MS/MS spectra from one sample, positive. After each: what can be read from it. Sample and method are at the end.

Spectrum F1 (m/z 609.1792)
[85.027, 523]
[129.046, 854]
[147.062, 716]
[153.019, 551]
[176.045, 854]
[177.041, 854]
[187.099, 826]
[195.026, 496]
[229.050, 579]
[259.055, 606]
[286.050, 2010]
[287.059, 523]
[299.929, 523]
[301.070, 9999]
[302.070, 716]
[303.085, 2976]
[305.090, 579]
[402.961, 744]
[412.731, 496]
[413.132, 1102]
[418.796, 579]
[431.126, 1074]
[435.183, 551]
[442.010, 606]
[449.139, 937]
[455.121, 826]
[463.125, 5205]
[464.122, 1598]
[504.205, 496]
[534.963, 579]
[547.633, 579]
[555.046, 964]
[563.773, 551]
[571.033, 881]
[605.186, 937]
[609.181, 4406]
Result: Ion formula C28H33O15+; adduct and structure open. Confidence 1.00. It comes off at 171 s.
Annotated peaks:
85.027: C4H5O2+
229.050: C13H9O4+
287.059: C8H15O11+
301.070: C16H13O6+
303.085: C16H15O6+
463.125: C22H23O11+ (C6H10O4 lost)
609.181: precursor

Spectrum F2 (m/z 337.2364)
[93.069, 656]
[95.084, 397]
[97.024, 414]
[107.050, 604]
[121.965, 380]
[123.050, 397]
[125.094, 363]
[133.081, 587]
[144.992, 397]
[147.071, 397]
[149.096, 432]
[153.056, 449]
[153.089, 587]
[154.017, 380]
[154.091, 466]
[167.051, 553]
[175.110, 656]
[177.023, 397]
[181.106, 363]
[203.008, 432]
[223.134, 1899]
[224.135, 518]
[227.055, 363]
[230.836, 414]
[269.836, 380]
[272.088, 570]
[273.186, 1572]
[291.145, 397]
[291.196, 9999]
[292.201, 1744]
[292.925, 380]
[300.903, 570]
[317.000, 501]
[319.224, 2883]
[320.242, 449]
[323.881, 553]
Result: Likely formula C20H32O4 ([M+H]+, ion C20H33O4+). Confidence 0.71. It comes off at 502 s.
Annotated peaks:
93.069: C7H9+
107.050: C7H7O+
149.096: C10H13O+ (C10H20O3 lost)
153.089: C9H13O2+ (C11H20O2 lost)
175.110: C12H15O+ (C8H18O3 lost)
223.134: C13H19O3+ (C7H14O lost)
273.186: C18H25O2+ (C2H8O2 lost)
291.196: C18H27O3+ (C2H6O lost)
319.224: C20H31O3+ (H2O lost)

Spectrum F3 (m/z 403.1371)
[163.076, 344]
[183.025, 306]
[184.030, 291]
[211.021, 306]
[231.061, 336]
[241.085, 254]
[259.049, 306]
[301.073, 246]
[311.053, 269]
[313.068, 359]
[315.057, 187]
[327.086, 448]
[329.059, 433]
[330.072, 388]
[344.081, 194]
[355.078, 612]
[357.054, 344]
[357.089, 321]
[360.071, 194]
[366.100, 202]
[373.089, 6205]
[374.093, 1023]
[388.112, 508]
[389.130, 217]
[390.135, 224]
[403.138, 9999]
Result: Formula C21H22O8, ion [M+H]+. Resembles Nobiletin (COc1ccc(-c2cc(=O)c3c(OC)c(OC)c(OC)c(OC)c3o2)cc1OC) but not peak for peak; possibly an isomer. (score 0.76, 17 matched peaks). It comes off at 316 s.
Annotated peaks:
211.021: C9H7O6+ (C12H16O2 lost)
313.068: C17H13O6+ (C4H10O2 lost)
327.086: C18H15O6+ (C3H8O2 lost)
355.078: C19H15O7+ (C2H8O lost)
373.089: C19H17O8+ (C2H6 lost)
403.138: precursor

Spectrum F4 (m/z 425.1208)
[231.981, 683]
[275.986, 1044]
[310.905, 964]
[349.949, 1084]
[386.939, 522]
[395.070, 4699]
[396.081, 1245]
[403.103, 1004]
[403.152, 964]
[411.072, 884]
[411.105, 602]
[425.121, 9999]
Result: Likely formula C21H22O8 ([M+Na]+, ion C21H22NaO8+). Likely class: Flavonoids. Confidence 0.91. It comes off at 315 s.
Annotated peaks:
395.070: C19H16NaO8+ (C2H6 lost)
411.105: C20H20NaO8+ (CH2 lost)
425.121: precursor

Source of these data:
Organism or sample type: Citrus sinensis
Instrument: maXis 4G
Extract: ethanol
Strain: Valencia orange
Material: leaf
Study: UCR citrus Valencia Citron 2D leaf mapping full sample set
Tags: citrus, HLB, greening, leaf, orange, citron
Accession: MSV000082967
